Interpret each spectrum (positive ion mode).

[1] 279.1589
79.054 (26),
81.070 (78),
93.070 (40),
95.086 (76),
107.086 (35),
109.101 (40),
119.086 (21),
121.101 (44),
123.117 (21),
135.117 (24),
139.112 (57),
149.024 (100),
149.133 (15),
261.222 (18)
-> Likely formula C16H22O4 ([M+H]+, ion C16H23O4+). Eluted at 5.5 min.
Chance of each structure for C16H22O4 [M+H]+: Dibutyl phthalate, CCCCOC(=O)c1ccccc1C(=O)OCCCC, p=0.17; bis(prop-1-ynyl) decanedioate, CC#COC(=O)CCCCCCCCC(=O)OC#CC, p=0.06; other, p=0.77
Fragment ions: 79.054 C6H7+; 81.070 C6H9+; 93.070 C7H9+; 95.086 C7H11+; 107.086 C8H11+; 109.101 C8H13+; 119.086 C9H11+; 121.101 C9H13+; 123.117 C9H15+; 135.117 C10H15+; 139.112 C9H15O+; 149.024 C8H5O3+; 149.133 C11H17+

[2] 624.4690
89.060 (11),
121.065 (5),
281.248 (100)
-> Likely formula C32H62O10 ([M+NH4]+, ion C32H66NO10+). Eluted at 6.2 min.
Chance of each structure for C32H62O10 [M+NH4]+: CCCCCCC=CCCCCCCCC(=O)OCCOCCOCCOCCOCCOCCOCCOCCO (in silico), p=0.18; other, p=0.82
Fragment ions: 89.060 C4H9O2+; 121.065 C8H9O+; 281.248 C18H33O2+

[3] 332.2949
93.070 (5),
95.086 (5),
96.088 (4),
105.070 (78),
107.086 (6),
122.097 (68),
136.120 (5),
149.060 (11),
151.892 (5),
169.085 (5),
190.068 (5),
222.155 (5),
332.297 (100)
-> Likely formula C22H37NO ([M+H]+, ion C22H38NO+). Eluted at 6.6 min.
Chance of each structure for C22H37NO [M+H]+: phenylethylamide 331, CCCCCCCCCCCCCC(=O)NCCc1ccccc1, p=0.30; other, p=0.70
Fragment ions: 93.070 C7H9+; 95.086 C7H11+; 105.070 C8H9+; 107.086 C8H11+; 122.097 C8H12N+; 332.297 precursor

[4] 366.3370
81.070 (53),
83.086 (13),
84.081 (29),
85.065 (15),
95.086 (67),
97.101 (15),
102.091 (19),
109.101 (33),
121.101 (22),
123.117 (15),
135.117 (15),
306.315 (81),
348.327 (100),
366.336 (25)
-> The ion is C23H44NO2+. Eluted at 6.5 min.
Fragment ions: 81.070 C6H9+; 83.086 C6H11+; 84.081 C5H10N+; 85.065 C5H9O+; 95.086 C7H11+; 97.101 C7H13+; 102.091 C5H12NO+; 109.101 C8H13+; 121.101 C9H13+; 123.117 C9H15+; 135.117 C10H15+; 306.315 C21H40N+; 348.327 C23H42NO+; 366.336 precursor

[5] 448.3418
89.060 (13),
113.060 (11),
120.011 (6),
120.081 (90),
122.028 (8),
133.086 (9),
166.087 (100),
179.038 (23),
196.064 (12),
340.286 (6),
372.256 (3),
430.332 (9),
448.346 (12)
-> The ion is C27H46NO4+. Eluted at 5.7 min.
Fragment ions: 113.060 C6H9O2+; 120.081 C8H10N+; 166.087 C9H12NO2+; 340.286 C20H38NO3+; 430.332 C27H44NO3+; 448.346 precursor

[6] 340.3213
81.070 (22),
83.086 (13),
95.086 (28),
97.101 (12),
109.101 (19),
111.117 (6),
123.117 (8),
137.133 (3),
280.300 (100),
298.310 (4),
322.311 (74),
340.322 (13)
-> Likely formula C21H41NO2 ([M+H]+, ion C21H42NO2+). Eluted at 6.3 min.
Chance of each structure for C21H41NO2 [M+H]+: N-[(E,2S,3R)-3-hydroxynonadec-5-en-2-yl]acetamide, CCCCCCCCCCCCCC=CCC(O)C(C)NC(C)=O, p=0.18; other, p=0.82
Fragment ions: 81.070 C6H9+; 83.086 C6H11+; 95.086 C7H11+; 97.101 C7H13+; 109.101 C8H13+; 111.117 C8H15+; 123.117 C9H15+; 280.300 C19H38N+; 322.311 C21H40NO+; 340.322 precursor

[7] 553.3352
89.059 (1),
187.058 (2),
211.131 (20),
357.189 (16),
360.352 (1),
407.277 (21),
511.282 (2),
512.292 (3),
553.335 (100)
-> Likely formula C28H50O9 ([M+Na]+, ion C28H50NaO9+). Class: Fatty Acyls. Eluted at 5.8 min.
Chance of each structure for C28H50O9 [M+Na]+: CCCCCCC=CCC(CC(=O)OC(CCCCCCC)CC(=O)O)OC1OC(C)C(O)C(O)C1O, p=0.12; CCCCCCCC=CC(CC(=O)O)OC(=O)CC(CCCCCCC)OC1OC(C)C(O)C(O)C1O (in silico), p=0.11; other, p=0.77
Fragment ions: 89.059 C4H9O2+; 187.058 C6H12NaO5+; 211.131 C10H20NaO3+; 357.189 C16H30NaO7+; 407.277 C22H40NaO5+; 553.335 precursor

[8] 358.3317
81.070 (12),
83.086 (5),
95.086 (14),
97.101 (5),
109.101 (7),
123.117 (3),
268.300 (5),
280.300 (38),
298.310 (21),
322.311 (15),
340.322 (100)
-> Lipid Cer 21:0;O2 (C21H43NO3, [M+H]+); chains and positions are not fixed. Eluted at 5.9 min.
Fragment ions: 81.070 C6H9+; 83.086 C6H11+; 95.086 C7H11+; 97.101 C7H13+; 109.101 C8H13+; 268.300 C18H38N+; 280.300 C19H38N+; 298.310 C19H40NO+; 322.311 C21H40NO+; 340.322 C21H42NO2+

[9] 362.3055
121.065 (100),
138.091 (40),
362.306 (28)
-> The ion is C23H40NO2+. Class: Phenols. Eluted at 6.1 min.
Fragment ions: 121.065 C8H9O+; 138.091 C8H12NO+; 362.306 precursor

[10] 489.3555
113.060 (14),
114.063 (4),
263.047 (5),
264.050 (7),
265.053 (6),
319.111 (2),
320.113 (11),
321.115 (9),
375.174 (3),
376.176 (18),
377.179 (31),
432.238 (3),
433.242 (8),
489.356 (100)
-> No annotation. Eluted at 6.3 min.

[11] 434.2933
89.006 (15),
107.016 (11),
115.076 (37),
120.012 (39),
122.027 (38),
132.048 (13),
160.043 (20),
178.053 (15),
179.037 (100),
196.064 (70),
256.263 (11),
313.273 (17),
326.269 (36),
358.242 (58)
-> Likely formula C22H43NO5S ([M+H]+, ion C22H44NO5S+). Eluted at 5.5 min.
Chance of each structure for C22H43NO5S [M+H]+: CCCCCCCCCCCCCCCC(=O)NC(CSCC(O)CO)C(=O)O, p=0.50; CCCCCCCCCCCCCCCC(=O)NC(CSC(CO)CO)C(=O)O, p=0.09; other, p=0.41
Fragment ions: 89.006 C3H5OS+; 107.016 C3H7O2S+; 115.076 C6H11O2+; 120.012 C3H6NO2S+; 122.027 C3H8NO2S+; 132.048 C5H10NOS+; 160.043 C6H10NO2S+; 178.053 C6H12NO3S+; 179.037 C6H11O4S+; 196.064 C6H14NO4S+; 256.263 C16H34NO+; 313.273 C19H37O3+; 326.269 C19H36NO3+; 358.242 C19H36NO3S+

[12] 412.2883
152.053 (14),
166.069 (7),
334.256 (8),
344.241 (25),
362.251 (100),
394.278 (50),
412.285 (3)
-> Likely formula C23H41NO3S ([M+H]+, ion C23H42NO3S+). Class: Azoles. Eluted at 6.6 min.
Fragment ions: 152.053 C8H10NS+; 166.069 C9H12NS+; 334.256 C21H36NS+; 344.241 C22H34NS+; 362.251 C22H36NOS+; 394.278 C23H40NO2S+; 412.285 precursor

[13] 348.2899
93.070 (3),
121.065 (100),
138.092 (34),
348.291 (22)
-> The ion is C22H38NO2+. Eluted at 5.9 min.
Fragment ions: 121.065 C8H9O+; 138.092 C8H12NO+; 348.291 precursor

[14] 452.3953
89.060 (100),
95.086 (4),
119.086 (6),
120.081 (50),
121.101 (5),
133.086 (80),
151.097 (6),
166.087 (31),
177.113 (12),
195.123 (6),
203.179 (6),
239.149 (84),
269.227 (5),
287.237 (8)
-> The ion is C24H54NO6+. Eluted at 6.4 min.
Fragment ions: 95.086 C7H11+; 119.086 C9H11+; 121.101 C9H13+; 151.097 C6H15O4+; 195.123 C8H19O5+; 203.179 C15H23+; 239.149 C10H23O6+

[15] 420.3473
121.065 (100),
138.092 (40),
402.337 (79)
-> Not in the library, but it fragments like 3-hydroxyhexadecanoyl tyramine (CCCCCCCCCCCCCC(O)CC(=O)NCCc1ccc(O)cc1) offset by +28.0313 = +C2H4. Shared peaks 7, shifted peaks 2. That gives C26H45NO3 ([M+H]+). Probably C2H4 more (chain two carbons longer, or two methyls); the site is not known. Eluted at 5.5 min.
Fragment ions: 121.065 C8H9O+; 138.092 C8H12NO+; 402.337 C26H44NO2+

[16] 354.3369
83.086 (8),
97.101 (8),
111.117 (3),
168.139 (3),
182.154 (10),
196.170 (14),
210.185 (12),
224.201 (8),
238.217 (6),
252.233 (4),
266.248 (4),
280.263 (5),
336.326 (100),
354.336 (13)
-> Likely formula C22H43NO2 ([M+H]+, ion C22H44NO2+). Eluted at 6.7 min.
Chance of each structure for C22H43NO2 [M+H]+: 12-hydroxy-1-pyrrolidin-1-yloctadecan-1-one, CCCCCCC(O)CCCCCCCCCCC(=O)N1CCCC1, p=0.29; CCCCCCCCC=CCCCCCCCCNC(=O)CC(C)O (in silico), p=0.03; other, p=0.68
Fragment ions: 83.086 C6H11+; 97.101 C7H13+; 182.154 C11H20NO+; 196.170 C12H22NO+; 210.185 C13H24NO+; 224.201 C14H26NO+; 238.217 C15H28NO+; 252.233 C16H30NO+; 280.263 C18H34NO+; 336.326 C22H42NO+; 354.336 precursor

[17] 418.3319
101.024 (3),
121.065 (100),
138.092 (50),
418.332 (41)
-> Likely formula C26H43NO3 ([M+H]+, ion C26H44NO3+). Class: Phenols. Eluted at 5.7 min.
Fragment ions: 121.065 C8H9O+; 138.092 C8H12NO+; 418.332 precursor

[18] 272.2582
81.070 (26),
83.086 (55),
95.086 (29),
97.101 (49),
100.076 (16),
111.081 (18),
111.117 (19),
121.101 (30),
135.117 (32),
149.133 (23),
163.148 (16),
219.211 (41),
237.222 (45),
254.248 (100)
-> Level 3: related to the [M+H]+ ion of 16-hydroxypalmitic acid, O=C(O)CCCCCCCCCCCCCCCO, with +HN -O (-0.9840 Da). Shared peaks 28, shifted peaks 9. So [M+H]+ of C16H33NO2. Suggests O replaced by NH (such as acid to amide). Treat the relationship as a lead only. Eluted at 5.4 min.
Fragment ions: 81.070 C6H9+; 83.086 C6H11+; 95.086 C7H11+; 97.101 C7H13+; 100.076 C5H10NO+; 111.081 C7H11O+; 111.117 C8H15+; 121.101 C9H13+; 135.117 C10H15+; 149.133 C11H17+; 219.211 C16H27+; 237.222 C16H29O+; 254.248 C16H32NO+

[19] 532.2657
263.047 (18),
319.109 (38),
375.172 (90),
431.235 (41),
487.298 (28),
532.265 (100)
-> Not annotated. Eluted at 6.1 min.

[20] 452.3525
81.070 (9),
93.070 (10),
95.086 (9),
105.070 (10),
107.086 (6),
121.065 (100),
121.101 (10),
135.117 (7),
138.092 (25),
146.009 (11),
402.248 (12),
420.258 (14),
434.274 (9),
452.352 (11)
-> C30H45NO2, [M+H]+: FA 22:4 amide of tyramine or an isomer (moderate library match). Eluted at 6.5 min.
Fragment ions: 81.070 C6H9+; 93.070 C7H9+; 95.086 C7H11+; 105.070 C8H9+; 107.086 C8H11+; 121.065 C8H9O+; 121.101 C9H13+; 135.117 C10H15+; 138.092 C8H12NO+; 452.352 precursor

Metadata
Organism: Homo sapiens
MS platform: Q Exactive
Clinical group: no disease reported
Extract: methanol-water (1:1)
Method: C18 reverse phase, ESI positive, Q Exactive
Material: tooth powder
Data set: phase2 1000 teeth
